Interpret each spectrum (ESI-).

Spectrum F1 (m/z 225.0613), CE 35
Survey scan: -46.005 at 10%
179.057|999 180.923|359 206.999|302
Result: Ion formula C7H13O8-; adduct and structure open. Elutes at 384 s.
Peak formulas, by exact mass: m/z 179.057 C6H11O6- (loss of CH2O2)

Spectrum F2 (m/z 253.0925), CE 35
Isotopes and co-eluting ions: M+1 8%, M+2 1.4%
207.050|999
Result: Ion formula C9H17O8-; adduct and structure open. Elutes at 1189 s.
Peak formulas, by exact mass: m/z 207.050 C7H11O7- (loss of C2H6O)

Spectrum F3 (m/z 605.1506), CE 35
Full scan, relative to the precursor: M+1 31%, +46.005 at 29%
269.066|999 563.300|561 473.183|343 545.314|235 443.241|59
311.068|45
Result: Ion formula C28H29O15-; adduct and structure open. Elutes at 3022 s.
Peak formulas, by exact mass: m/z 269.066 C12H13O7-; m/z 473.183 C25H29O9-
Candidates for C28H32O16 [M-H-H2O]-, with the chance of each: isorhamnetin-3-O-rutinoside, COc1cc(-c2oc3cc(O)cc(O)c3c(=O)c2OC2OC(COC3OC(C)C(O)C(O)C3O)C(O)C(O)C2O)ccc1O (0.15); not listed (0.85)

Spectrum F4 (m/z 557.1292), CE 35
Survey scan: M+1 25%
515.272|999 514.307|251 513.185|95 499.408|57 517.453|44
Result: Unknown. Elutes at 3432 s.

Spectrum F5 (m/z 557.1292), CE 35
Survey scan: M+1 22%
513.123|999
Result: Formula only (level 4): C22H23FN10O3S2, [M-H]-. Elutes at 3662 s.
Peak formulas, by exact mass: m/z 513.123 C20H21N10O3S2- (loss of C2HF)

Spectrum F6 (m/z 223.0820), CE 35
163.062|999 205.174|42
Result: Ion formula C8H15O7-; adduct and structure open. Elutes at 4163 s.
Peak formulas, by exact mass: m/z 163.062 C6H11O5- (loss of C2H4O2)

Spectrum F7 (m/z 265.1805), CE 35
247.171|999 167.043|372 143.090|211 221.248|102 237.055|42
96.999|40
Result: Ion formula C16H25O3-; adduct and structure open. Elutes at 4579 s.
Peak formulas, by exact mass: m/z 247.171 C16H23O2- (loss of H2O)

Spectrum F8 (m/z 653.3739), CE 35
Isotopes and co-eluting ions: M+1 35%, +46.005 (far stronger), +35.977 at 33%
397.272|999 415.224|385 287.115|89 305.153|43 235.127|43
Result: Ion C35H59O7P2-; neutral C35H60O7P2, RDBE 7; structure open. Elutes at 4723 s.

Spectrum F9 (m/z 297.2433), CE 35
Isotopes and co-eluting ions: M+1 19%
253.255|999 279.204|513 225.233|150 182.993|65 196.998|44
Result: Ion formula C18H33O3-; adduct and structure open. Elutes at 5993 s.
Peak formulas, by exact mass: m/z 253.255 C17H33O- (loss of CO2)
Candidates for C18H34O3 [M-H]-, with the chance of each: 10-Oxooctadecanoic acid, CCCCCCCCC(=O)CCCCCCCCC(=O)O (0.25); 12-Oxooctadecanoic acid, CCCCCCC(=O)CCCCCCCCCCC(=O)O (0.05); 3-oxooctadecanoic acid, CCCCCCCCCCCCCCCC(=O)CC(=O)O (0.03); not listed (0.67)

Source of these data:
Listed for the study as a whole: Petroselinum crispum, blank sample
MS platform: LTQ-FT (Thermo Fisher Scientific)
This injection: treatment: cultivation shelf grown; organism: Petroselinum crispum; tissue: shoot
Title: LC-MS analysis of parsley
